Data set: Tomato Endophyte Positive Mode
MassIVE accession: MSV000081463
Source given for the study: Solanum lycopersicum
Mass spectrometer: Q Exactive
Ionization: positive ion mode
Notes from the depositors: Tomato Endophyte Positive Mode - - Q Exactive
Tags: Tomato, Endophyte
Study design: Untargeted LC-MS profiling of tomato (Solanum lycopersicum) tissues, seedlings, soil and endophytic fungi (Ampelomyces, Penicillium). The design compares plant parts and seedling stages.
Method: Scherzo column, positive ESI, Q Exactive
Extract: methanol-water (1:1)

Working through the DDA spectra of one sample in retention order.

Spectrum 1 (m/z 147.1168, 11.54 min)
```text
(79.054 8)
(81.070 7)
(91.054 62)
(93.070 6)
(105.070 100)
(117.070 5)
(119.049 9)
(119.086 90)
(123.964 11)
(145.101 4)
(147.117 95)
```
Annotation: The ion is C11H15+. Estimated probability 1.00.
Peaks:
- 79.054: C6H7+ loss of C5H8
- 81.070: C6H9+ loss of C5H6
- 91.054: C7H7+ loss of C4H8
- 93.070: C7H9+ loss of C4H6
- 105.070: C8H9+ loss of C3H6
- 117.070: C9H9+ loss of C2H6
- 119.086: C9H11+ loss of C2H4
- 147.117: C11H15+ precursor

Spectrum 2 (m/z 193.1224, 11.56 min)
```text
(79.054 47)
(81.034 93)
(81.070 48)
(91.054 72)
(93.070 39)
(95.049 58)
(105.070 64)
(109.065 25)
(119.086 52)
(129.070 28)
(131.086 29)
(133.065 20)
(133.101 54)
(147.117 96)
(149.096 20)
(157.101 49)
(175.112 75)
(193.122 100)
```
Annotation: The ion is C12H17O2+. Estimated probability 1.00.
Peaks:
- 79.054: C6H7+
- 81.034: C5H5O+
- 81.070: C6H9+
- 91.054: C7H7+
- 93.070: C7H9+
- 95.049: C6H7O+ loss of C6H10O
- 105.070: C8H9+ loss of C4H8O2
- 109.065: C7H9O+ loss of C5H8O
- 119.086: C9H11+ loss of C3H6O2
- 129.070: C10H9+ loss of C2H8O2
- 131.086: C10H11+ loss of C2H6O2
- 133.065: C9H9O+ loss of C3H8O
- 133.101: C10H13+ loss of C2H4O2
- 147.117: C11H15+ loss of CH2O2
- 149.096: C10H13O+ loss of C2H4O
- 157.101: C12H13+ loss of 2 H2O
- 175.112: C12H15O+ loss of H2O
- 193.122: C12H17O2+ precursor

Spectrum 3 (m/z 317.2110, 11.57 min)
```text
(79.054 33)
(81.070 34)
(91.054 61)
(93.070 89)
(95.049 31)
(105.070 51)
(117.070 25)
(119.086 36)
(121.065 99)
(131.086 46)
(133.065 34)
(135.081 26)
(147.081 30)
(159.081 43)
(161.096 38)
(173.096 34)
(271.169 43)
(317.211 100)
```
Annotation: The ion is C20H29O3+. Estimated probability 1.00.
Peaks:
- 79.054: C6H7+
- 81.070: C6H9+
- 91.054: C7H7+
- 93.070: C7H9+
- 95.049: C6H7O+
- 105.070: C8H9+
- 117.070: C9H9+
- 119.086: C9H11+
- 121.065: C8H9O+
- 131.086: C10H11+
- 133.065: C9H9O+
- 135.081: C9H11O+
- 147.081: C10H11O+
- 159.081: C11H11O+
- 161.096: C11H13O+
- 173.096: C12H13O+
- 271.169: C18H23O2+ loss of C2H6O
- 317.211: C20H29O3+ precursor

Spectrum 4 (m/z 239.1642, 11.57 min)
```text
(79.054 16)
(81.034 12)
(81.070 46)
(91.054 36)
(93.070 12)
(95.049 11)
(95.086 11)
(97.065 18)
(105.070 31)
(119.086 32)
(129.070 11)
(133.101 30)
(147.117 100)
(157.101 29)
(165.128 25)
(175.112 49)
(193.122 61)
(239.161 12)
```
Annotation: The ion is C14H23O3+. Likely class: Fatty Acyls. Estimated probability 0.99.
Peaks:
- 79.054: C6H7+
- 81.034: C5H5O+
- 81.070: C6H9+
- 91.054: C7H7+
- 93.070: C7H9+
- 95.049: C6H7O+
- 95.086: C7H11+
- 97.065: C6H9O+
- 105.070: C8H9+
- 119.086: C9H11+
- 129.070: C10H9+
- 133.101: C10H13+
- 147.117: C11H15+ loss of C3H8O3
- 157.101: C12H13+ loss of C2H10O3
- 165.128: C11H17O+ loss of C3H6O2
- 175.112: C12H15O+ loss of C2H8O2
- 193.122: C12H17O2+ loss of C2H6O

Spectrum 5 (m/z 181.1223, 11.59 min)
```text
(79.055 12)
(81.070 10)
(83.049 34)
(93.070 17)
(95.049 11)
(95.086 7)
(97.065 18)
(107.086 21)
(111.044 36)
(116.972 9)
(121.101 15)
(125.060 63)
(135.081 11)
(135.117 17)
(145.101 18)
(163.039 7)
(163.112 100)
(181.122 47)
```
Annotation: Ion C11H17O2+, likely [M+H]+ of C11H16O2; structure open. Estimated probability 0.92.
Possible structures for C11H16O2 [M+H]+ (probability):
- 3-methyl-1-(7-oxabicyclo[2.2.1]heptan-2-yl)but-2-en-1-one, CC(C)=CC(=O)C1CC2CCC1O2, p=10%
- 2,2-dimethyl-5,6,7,8-tetrahydro-3H-chromen-4-one, CC1(C)CC(=O)C2=C(CCCC2)O1, p=6%
- CC(C)=CC(=O)CC1CCCC1=O (in silico), p=3%
- none of these, p=81%
Peaks:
- 79.055: C6H7+
- 81.070: C6H9+
- 83.049: C5H7O+ loss of C6H10O
- 93.070: C7H9+ loss of C4H8O2
- 95.049: C6H7O+ loss of C5H10O
- 95.086: C7H11+ loss of C4H6O2
- 97.065: C6H9O+ loss of C5H8O
- 107.086: C8H11+ loss of C3H6O2
- 111.044: C6H7O2+ loss of C5H10
- 125.060: C7H9O2+ loss of C4H8
- 135.081: C9H11O+ loss of C2H6O
- 135.117: C10H15+ loss of CH2O2
- 145.101: C11H13+ loss of 2 H2O
- 163.112: C11H15O+ loss of H2O
- 181.122: C11H17O2+ precursor

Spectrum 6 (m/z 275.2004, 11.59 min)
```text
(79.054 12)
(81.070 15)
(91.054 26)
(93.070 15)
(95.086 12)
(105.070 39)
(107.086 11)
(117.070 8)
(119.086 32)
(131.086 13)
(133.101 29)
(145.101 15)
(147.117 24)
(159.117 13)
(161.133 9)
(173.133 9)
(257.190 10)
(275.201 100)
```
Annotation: The ion is C18H27O2+. Likely class: Fatty Acyls. May be an in-source fragment. Estimated probability 1.00.
Peaks:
- 79.054: C6H7+
- 81.070: C6H9+
- 91.054: C7H7+
- 93.070: C7H9+
- 95.086: C7H11+
- 105.070: C8H9+
- 107.086: C8H11+
- 117.070: C9H9+
- 119.086: C9H11+
- 131.086: C10H11+
- 133.101: C10H13+
- 145.101: C11H13+
- 147.117: C11H15+
- 159.117: C12H15+
- 161.133: C12H17+
- 173.133: C13H17+
- 257.190: C18H25O+ loss of H2O
- 275.201: C18H27O2+ precursor

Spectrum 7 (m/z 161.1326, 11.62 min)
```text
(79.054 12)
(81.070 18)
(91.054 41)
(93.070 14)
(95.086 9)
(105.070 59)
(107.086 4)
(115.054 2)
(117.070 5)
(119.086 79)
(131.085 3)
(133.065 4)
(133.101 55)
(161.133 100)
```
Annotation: The ion is C12H17+. May be an in-source fragment. Estimated probability 0.99.
Peaks:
- 79.054: C6H7+ loss of C6H10
- 81.070: C6H9+ loss of C6H8
- 91.054: C7H7+ loss of C5H10
- 93.070: C7H9+ loss of C5H8
- 95.086: C7H11+ loss of C5H6
- 105.070: C8H9+ loss of C4H8
- 107.086: C8H11+ loss of C4H6
- 117.070: C9H9+ loss of C3H8
- 119.086: C9H11+ loss of C3H6
- 133.101: C10H13+ loss of C2H4
- 161.133: C12H17+ precursor

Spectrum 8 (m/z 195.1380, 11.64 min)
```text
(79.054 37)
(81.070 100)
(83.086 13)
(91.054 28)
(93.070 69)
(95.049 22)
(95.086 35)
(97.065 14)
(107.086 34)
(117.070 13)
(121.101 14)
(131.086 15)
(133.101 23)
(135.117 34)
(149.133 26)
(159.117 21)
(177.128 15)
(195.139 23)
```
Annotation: The ion is C12H19O2+. May be an in-source fragment. Estimated probability 1.00.
Peaks:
- 79.054: C6H7+
- 81.070: C6H9+
- 83.086: C6H11+
- 91.054: C7H7+
- 93.070: C7H9+
- 95.049: C6H7O+
- 95.086: C7H11+
- 97.065: C6H9O+ loss of C6H10O
- 107.086: C8H11+ loss of C4H8O2
- 117.070: C9H9+ loss of C3H10O2
- 131.086: C10H11+ loss of C2H8O2
- 133.101: C10H13+ loss of C2H6O2
- 135.117: C10H15+ loss of C2H4O2
- 149.133: C11H17+ loss of CH2O2
- 159.117: C12H15+ loss of 2 H2O
- 177.128: C12H17O+ loss of H2O
- 195.139: C12H19O2+ precursor

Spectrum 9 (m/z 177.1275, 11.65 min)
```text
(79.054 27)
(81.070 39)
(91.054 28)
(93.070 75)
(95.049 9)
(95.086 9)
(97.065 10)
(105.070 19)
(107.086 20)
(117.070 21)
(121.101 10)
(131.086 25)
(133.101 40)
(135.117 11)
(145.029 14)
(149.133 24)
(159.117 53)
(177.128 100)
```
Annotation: The ion is C12H17O+. Estimated probability 1.00.
Peaks:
- 79.054: C6H7+ loss of C6H10O
- 81.070: C6H9+ loss of C6H8O
- 91.054: C7H7+ loss of C5H10O
- 93.070: C7H9+ loss of C5H8O
- 95.049: C6H7O+ loss of C6H10
- 95.086: C7H11+ loss of C5H6O
- 97.065: C6H9O+ loss of C6H8
- 105.070: C8H9+ loss of C4H8O
- 107.086: C8H11+ loss of C4H6O
- 117.070: C9H9+ loss of C3H8O
- 131.086: C10H11+ loss of C2H6O
- 133.101: C10H13+ loss of C2H4O
- 135.117: C10H15+ loss of C2H2O
- 149.133: C11H17+ loss of CO
- 159.117: C12H15+ loss of H2O
- 177.128: C12H17O+ precursor

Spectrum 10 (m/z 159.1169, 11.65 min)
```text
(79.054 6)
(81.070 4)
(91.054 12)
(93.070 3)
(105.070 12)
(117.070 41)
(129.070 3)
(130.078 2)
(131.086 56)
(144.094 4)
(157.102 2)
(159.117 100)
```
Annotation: The ion is C12H15+. Estimated probability 1.00.
Peaks:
- 79.054: C6H7+ loss of C6H8
- 81.070: C6H9+ loss of C6H6
- 91.054: C7H7+ loss of C5H8
- 93.070: C7H9+ loss of C5H6
- 105.070: C8H9+ loss of C4H6
- 117.070: C9H9+ loss of C3H6
- 129.070: C10H9+ loss of C2H6
- 131.086: C10H11+ loss of C2H4
- 159.117: C12H15+ precursor

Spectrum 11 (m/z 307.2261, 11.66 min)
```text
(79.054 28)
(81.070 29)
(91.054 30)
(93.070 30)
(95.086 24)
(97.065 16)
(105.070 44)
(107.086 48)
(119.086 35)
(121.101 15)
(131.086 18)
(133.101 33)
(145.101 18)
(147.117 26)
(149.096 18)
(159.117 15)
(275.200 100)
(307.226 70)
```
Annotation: The ion is C19H31O3+. Estimated probability 1.00.
Peaks:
- 79.054: C6H7+
- 81.070: C6H9+
- 91.054: C7H7+
- 93.070: C7H9+
- 95.086: C7H11+
- 97.065: C6H9O+
- 105.070: C8H9+
- 107.086: C8H11+
- 119.086: C9H11+
- 131.086: C10H11+
- 133.101: C10H13+
- 145.101: C11H13+
- 147.117: C11H15+
- 149.096: C10H13O+
- 159.117: C12H15+
- 275.200: C18H27O2+ loss of CH4O
- 307.226: C19H31O3+ precursor

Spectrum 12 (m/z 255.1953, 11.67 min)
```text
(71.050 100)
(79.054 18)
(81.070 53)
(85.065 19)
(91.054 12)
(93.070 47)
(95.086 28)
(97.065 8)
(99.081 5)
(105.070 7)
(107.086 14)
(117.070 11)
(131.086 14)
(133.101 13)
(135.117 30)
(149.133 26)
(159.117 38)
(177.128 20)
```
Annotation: The ion is C15H27O3+. Estimated probability 0.99.
Peaks:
- 71.050: C4H7O+
- 79.054: C6H7+
- 81.070: C6H9+
- 85.065: C5H9O+
- 91.054: C7H7+
- 93.070: C7H9+
- 95.086: C7H11+
- 97.065: C6H9O+
- 99.081: C6H11O+
- 105.070: C8H9+
- 107.086: C8H11+
- 117.070: C9H9+
- 131.086: C10H11+
- 133.101: C10H13+
- 135.117: C10H15+
- 149.133: C11H17+
- 159.117: C12H15+ loss of C3H12O3
- 177.128: C12H17O+ loss of C3H10O2

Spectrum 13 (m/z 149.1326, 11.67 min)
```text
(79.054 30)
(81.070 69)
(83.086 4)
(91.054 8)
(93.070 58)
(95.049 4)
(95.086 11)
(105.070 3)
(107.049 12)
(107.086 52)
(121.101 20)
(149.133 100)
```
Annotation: The ion is C11H17+. Estimated probability 1.00.
Peaks:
- 79.054: C6H7+ loss of C5H10
- 81.070: C6H9+ loss of C5H8
- 83.086: C6H11+ loss of C5H6
- 91.054: C7H7+ loss of C4H10
- 93.070: C7H9+ loss of C4H8
- 95.086: C7H11+ loss of C4H6
- 105.070: C8H9+ loss of C3H8
- 107.086: C8H11+ loss of C3H6
- 149.133: C11H17+ precursor

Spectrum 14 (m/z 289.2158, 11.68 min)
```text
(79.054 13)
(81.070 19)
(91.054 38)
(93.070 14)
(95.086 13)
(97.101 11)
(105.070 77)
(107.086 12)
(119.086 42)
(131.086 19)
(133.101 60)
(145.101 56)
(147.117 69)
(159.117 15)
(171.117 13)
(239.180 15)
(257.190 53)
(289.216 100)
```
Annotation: The ion is C19H29O2+. Estimated probability 1.00.
Peaks:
- 79.054: C6H7+
- 81.070: C6H9+
- 91.054: C7H7+
- 93.070: C7H9+
- 95.086: C7H11+
- 97.101: C7H13+
- 105.070: C8H9+
- 107.086: C8H11+
- 119.086: C9H11+
- 131.086: C10H11+
- 133.101: C10H13+
- 145.101: C11H13+
- 147.117: C11H15+
- 159.117: C12H15+
- 171.117: C13H15+
- 239.180: C18H23+ loss of CH6O2
- 257.190: C18H25O+ loss of CH4O
- 289.216: C19H29O2+ precursor

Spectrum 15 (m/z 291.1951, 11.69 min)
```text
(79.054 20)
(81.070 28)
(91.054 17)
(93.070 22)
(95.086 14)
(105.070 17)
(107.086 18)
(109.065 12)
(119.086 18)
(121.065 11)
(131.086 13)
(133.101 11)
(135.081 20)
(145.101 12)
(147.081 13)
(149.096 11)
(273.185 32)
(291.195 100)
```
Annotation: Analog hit: 8-[3-oxo-2-[(E)-pent-2-enyl]cyclopenten-1-yl]octanoic acid | CCC=CCC1=C(CCCCCCCC(=O)O)CCC1=O | [M+H]+ | delta -2.0157 | -H2. (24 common, 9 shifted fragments) Ion C18H27O3+, neutral C18H26O3. Likely change: two fewer hydrogens (one more ring or double bond). The link is tentative.
Peaks:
- 79.054: C6H7+
- 81.070: C6H9+
- 91.054: C7H7+
- 93.070: C7H9+
- 95.086: C7H11+
- 105.070: C8H9+
- 107.086: C8H11+
- 109.065: C7H9O+
- 119.086: C9H11+
- 121.065: C8H9O+
- 131.086: C10H11+
- 133.101: C10H13+
- 135.081: C9H11O+
- 145.101: C11H13+
- 147.081: C10H11O+
- 149.096: C10H13O+
- 273.185: C18H25O2+ loss of H2O
- 291.195: C18H27O3+ precursor

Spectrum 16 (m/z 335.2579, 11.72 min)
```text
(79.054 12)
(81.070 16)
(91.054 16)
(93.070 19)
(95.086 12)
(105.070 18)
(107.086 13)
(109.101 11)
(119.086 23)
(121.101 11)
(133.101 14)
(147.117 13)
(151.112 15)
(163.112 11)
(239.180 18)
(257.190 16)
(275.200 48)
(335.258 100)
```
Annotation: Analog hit: FA 18:2;O3 | [M+H-2H2O]+ | delta +42.0470 | +C3H6. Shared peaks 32, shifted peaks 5. That gives C21H35O3+. Most simply C3H6 more (longer chain), position undetermined. The link is tentative.
Peaks:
- 79.054: C6H7+
- 81.070: C6H9+
- 91.054: C7H7+
- 93.070: C7H9+
- 95.086: C7H11+
- 105.070: C8H9+
- 107.086: C8H11+
- 109.101: C8H13+
- 119.086: C9H11+
- 133.101: C10H13+
- 147.117: C11H15+
- 151.112: C10H15O+
- 163.112: C11H15O+
- 239.180: C18H23+ loss of C3H12O3
- 257.190: C18H25O+ loss of C3H10O2
- 275.200: C18H27O2+ loss of C3H8O
- 335.258: C21H35O3+ precursor

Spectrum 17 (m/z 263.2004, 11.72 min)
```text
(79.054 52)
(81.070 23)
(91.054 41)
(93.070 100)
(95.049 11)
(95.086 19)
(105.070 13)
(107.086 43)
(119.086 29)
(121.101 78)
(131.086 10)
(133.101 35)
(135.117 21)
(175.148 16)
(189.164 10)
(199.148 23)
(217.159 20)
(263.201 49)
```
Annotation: The ion is C17H27O2+. Estimated probability 1.00.
Peaks:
- 79.054: C6H7+
- 81.070: C6H9+
- 91.054: C7H7+
- 93.070: C7H9+
- 95.049: C6H7O+
- 95.086: C7H11+
- 105.070: C8H9+
- 107.086: C8H11+
- 119.086: C9H11+
- 131.086: C10H11+
- 133.101: C10H13+
- 135.117: C10H15+
- 175.148: C13H19+ loss of C4H8O2
- 189.164: C14H21+ loss of C3H6O2
- 199.148: C15H19+ loss of C2H8O2
- 217.159: C15H21O+ loss of C2H6O
- 263.201: C17H27O2+ precursor

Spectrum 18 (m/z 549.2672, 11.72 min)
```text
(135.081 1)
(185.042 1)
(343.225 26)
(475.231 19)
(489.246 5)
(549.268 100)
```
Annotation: Ion C27H42NaO10+, likely [M+Na]+ of C27H42O10; structure open. Estimated probability 0.92.
Peaks:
- 343.225: C20H32NaO3+
- 475.231: C24H36NaO8+ loss of C3H6O2
- 489.246: C25H38NaO8+ loss of C2H4O2
- 549.268: C27H42NaO10+ precursor

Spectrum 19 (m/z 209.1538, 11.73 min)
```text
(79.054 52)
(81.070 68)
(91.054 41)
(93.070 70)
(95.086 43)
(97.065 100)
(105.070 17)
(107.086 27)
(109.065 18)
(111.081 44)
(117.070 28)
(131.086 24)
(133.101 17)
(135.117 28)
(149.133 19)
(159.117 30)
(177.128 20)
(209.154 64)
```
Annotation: The ion is C13H21O2+. Estimated probability 1.00.
Peaks:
- 79.054: C6H7+
- 81.070: C6H9+
- 91.054: C7H7+
- 93.070: C7H9+
- 95.086: C7H11+
- 97.065: C6H9O+
- 105.070: C8H9+
- 107.086: C8H11+
- 109.065: C7H9O+
- 111.081: C7H11O+ loss of C6H10O
- 131.086: C10H11+ loss of C3H10O2
- 133.101: C10H13+ loss of C3H8O2
- 135.117: C10H15+ loss of C3H6O2
- 149.133: C11H17+ loss of C2H4O2
- 159.117: C12H15+ loss of CH6O2
- 177.128: C12H17O+ loss of CH4O
- 209.154: C13H21O2+ precursor

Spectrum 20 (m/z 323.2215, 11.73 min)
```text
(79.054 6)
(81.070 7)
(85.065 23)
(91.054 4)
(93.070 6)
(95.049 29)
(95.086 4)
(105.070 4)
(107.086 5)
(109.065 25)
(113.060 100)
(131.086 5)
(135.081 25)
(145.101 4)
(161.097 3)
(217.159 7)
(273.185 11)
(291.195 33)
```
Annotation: The ion is C19H31O4+. Estimated probability 0.99.
Peaks:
- 79.054: C6H7+
- 81.070: C6H9+
- 85.065: C5H9O+
- 91.054: C7H7+
- 93.070: C7H9+
- 95.049: C6H7O+
- 95.086: C7H11+
- 105.070: C8H9+
- 107.086: C8H11+
- 109.065: C7H9O+
- 113.060: C6H9O2+
- 131.086: C10H11+
- 135.081: C9H11O+
- 145.101: C11H13+
- 217.159: C15H21O+
- 273.185: C18H25O2+ loss of CH6O2
- 291.195: C18H27O3+ loss of CH4O

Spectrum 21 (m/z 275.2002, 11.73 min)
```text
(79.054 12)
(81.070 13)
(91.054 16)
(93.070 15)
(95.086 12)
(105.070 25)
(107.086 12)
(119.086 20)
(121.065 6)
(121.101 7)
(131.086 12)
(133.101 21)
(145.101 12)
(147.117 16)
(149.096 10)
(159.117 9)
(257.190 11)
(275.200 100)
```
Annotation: The ion is C18H27O2+. May be an in-source fragment. Estimated probability 1.00.
Peaks:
- 79.054: C6H7+
- 81.070: C6H9+
- 91.054: C7H7+
- 93.070: C7H9+
- 95.086: C7H11+
- 105.070: C8H9+
- 107.086: C8H11+
- 119.086: C9H11+
- 121.065: C8H9O+
- 131.086: C10H11+
- 133.101: C10H13+
- 145.101: C11H13+
- 147.117: C11H15+
- 149.096: C10H13O+
- 159.117: C12H15+
- 257.190: C18H25O+ loss of H2O
- 275.200: C18H27O2+ precursor

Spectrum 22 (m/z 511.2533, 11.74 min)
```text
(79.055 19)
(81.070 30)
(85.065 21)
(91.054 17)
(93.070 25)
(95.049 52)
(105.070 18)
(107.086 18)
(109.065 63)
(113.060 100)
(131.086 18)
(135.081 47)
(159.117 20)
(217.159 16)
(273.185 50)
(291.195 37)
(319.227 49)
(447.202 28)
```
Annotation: The ion is C26H39O10+. Estimated probability 0.98.
Peaks:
- 79.055: C6H7+
- 81.070: C6H9+
- 85.065: C5H9O+
- 91.054: C7H7+
- 93.070: C7H9+
- 95.049: C6H7O+
- 105.070: C8H9+
- 107.086: C8H11+
- 109.065: C7H9O+
- 113.060: C6H9O2+
- 131.086: C10H11+
- 135.081: C9H11O+
- 159.117: C12H15+
- 217.159: C15H21O+
- 273.185: C18H25O2+
- 291.195: C18H27O3+
- 319.227: C20H31O3+
- 447.202: C24H31O8+ loss of C2H8O2

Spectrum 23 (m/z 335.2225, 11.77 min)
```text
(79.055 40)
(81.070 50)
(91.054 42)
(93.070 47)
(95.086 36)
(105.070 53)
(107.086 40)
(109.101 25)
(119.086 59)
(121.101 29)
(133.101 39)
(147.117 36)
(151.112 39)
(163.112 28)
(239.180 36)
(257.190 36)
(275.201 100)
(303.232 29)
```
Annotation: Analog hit: FA 18:2;O3 | [M+H-2H2O]+ | delta +42.0106 | +C2H2O. 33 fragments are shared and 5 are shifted. That gives C20H31O4+. Likely change: an acetyl group added. The formula is firmer than the structure.
Peaks:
- 79.055: C6H7+
- 81.070: C6H9+
- 91.054: C7H7+
- 93.070: C7H9+
- 95.086: C7H11+
- 105.070: C8H9+
- 107.086: C8H11+
- 109.101: C8H13+
- 119.086: C9H11+
- 133.101: C10H13+
- 147.117: C11H15+
- 151.112: C10H15O+
- 163.112: C11H15O+
- 239.180: C18H23+ loss of C2H8O4
- 257.190: C18H25O+ loss of C2H6O3
- 275.201: C18H27O2+ loss of C2H4O2

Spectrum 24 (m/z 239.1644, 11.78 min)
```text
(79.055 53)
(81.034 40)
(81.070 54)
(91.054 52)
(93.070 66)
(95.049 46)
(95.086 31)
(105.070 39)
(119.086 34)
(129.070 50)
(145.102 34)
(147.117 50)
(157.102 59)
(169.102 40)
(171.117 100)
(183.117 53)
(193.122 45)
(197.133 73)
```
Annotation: The ion is C14H23O3+. Estimated probability 1.00.
Peaks:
- 79.055: C6H7+
- 81.034: C5H5O+
- 81.070: C6H9+
- 91.054: C7H7+
- 93.070: C7H9+
- 95.049: C6H7O+
- 95.086: C7H11+
- 105.070: C8H9+
- 119.086: C9H11+
- 129.070: C10H9+
- 145.102: C11H13+ loss of C3H10O3
- 147.117: C11H15+ loss of C3H8O3
- 157.102: C12H13+ loss of C2H10O3
- 169.102: C13H13+ loss of CH10O3
- 171.117: C13H15+ loss of CH8O3
- 193.122: C12H17O2+ loss of C2H6O

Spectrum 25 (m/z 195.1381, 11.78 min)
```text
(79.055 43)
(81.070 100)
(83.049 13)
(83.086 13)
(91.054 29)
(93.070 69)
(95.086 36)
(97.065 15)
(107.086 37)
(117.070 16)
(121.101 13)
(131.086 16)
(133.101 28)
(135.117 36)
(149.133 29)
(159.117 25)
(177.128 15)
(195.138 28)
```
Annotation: The ion is C12H19O2+. Estimated probability 1.00.
Peaks:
- 79.055: C6H7+
- 81.070: C6H9+
- 83.049: C5H7O+
- 83.086: C6H11+
- 91.054: C7H7+
- 93.070: C7H9+
- 95.086: C7H11+
- 97.065: C6H9O+ loss of C6H10O
- 107.086: C8H11+ loss of C4H8O2
- 117.070: C9H9+ loss of C3H10O2
- 131.086: C10H11+ loss of C2H8O2
- 133.101: C10H13+ loss of C2H6O2
- 135.117: C10H15+ loss of C2H4O2
- 149.133: C11H17+ loss of CH2O2
- 159.117: C12H15+ loss of 2 H2O
- 177.128: C12H17O+ loss of H2O
- 195.138: C12H19O2+ precursor

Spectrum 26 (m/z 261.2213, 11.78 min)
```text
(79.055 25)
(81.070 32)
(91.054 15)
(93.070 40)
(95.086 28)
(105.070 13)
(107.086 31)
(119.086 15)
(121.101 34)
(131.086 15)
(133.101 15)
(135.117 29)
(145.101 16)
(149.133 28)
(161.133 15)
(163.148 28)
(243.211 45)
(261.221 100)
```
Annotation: The ion is C18H29O+. Likely class: Fatty Acyls. Estimated probability 1.00.
Peaks:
- 79.055: C6H7+
- 81.070: C6H9+
- 91.054: C7H7+
- 93.070: C7H9+
- 95.086: C7H11+
- 105.070: C8H9+
- 107.086: C8H11+
- 119.086: C9H11+
- 131.086: C10H11+
- 133.101: C10H13+
- 135.117: C10H15+
- 145.101: C11H13+
- 149.133: C11H17+
- 161.133: C12H17+
- 163.148: C12H19+ loss of C6H10O
- 243.211: C18H27+ loss of H2O
- 261.221: C18H29O+ precursor

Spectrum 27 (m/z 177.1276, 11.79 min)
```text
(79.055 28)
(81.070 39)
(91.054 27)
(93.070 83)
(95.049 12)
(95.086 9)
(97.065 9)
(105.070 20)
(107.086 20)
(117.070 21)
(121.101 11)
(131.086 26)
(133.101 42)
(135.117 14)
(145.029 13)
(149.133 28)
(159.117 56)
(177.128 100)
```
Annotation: The ion is C12H17O+. Estimated probability 1.00.
Peaks:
- 79.055: C6H7+ loss of C6H10O
- 81.070: C6H9+ loss of C6H8O
- 91.054: C7H7+ loss of C5H10O
- 93.070: C7H9+ loss of C5H8O
- 95.049: C6H7O+ loss of C6H10
- 95.086: C7H11+ loss of C5H6O
- 97.065: C6H9O+ loss of C6H8
- 105.070: C8H9+ loss of C4H8O
- 107.086: C8H11+ loss of C4H6O
- 117.070: C9H9+ loss of C3H8O
- 131.086: C10H11+ loss of C2H6O
- 133.101: C10H13+ loss of C2H4O
- 135.117: C10H15+ loss of C2H2O
- 149.133: C11H17+ loss of CO
- 159.117: C12H15+ loss of H2O
- 177.128: C12H17O+ precursor

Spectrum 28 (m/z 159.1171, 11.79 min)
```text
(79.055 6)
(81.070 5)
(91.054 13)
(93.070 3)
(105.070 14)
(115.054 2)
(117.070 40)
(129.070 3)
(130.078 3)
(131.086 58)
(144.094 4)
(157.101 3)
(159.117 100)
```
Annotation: The ion is C12H15+. Estimated probability 1.00.
Peaks:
- 79.055: C6H7+ loss of C6H8
- 81.070: C6H9+ loss of C6H6
- 91.054: C7H7+ loss of C5H8
- 93.070: C7H9+ loss of C5H6
- 105.070: C8H9+ loss of C4H6
- 117.070: C9H9+ loss of C3H6
- 129.070: C10H9+ loss of C2H6
- 131.086: C10H11+ loss of C2H4
- 159.117: C12H15+ precursor

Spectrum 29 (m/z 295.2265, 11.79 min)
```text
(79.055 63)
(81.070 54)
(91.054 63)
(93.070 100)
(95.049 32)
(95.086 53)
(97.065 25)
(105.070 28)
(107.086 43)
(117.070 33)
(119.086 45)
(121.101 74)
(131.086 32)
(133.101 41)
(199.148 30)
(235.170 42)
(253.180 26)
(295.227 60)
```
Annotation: The ion is C18H31O3+. Estimated probability 1.00.
Peaks:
- 79.055: C6H7+
- 81.070: C6H9+
- 91.054: C7H7+
- 93.070: C7H9+
- 95.049: C6H7O+
- 95.086: C7H11+
- 97.065: C6H9O+
- 105.070: C8H9+
- 107.086: C8H11+
- 117.070: C9H9+
- 119.086: C9H11+
- 131.086: C10H11+
- 133.101: C10H13+
- 199.148: C15H19+ loss of C3H12O3
- 235.170: C15H23O2+ loss of C3H8O
- 253.180: C15H25O3+ loss of C3H6
- 295.227: C18H31O3+ precursor
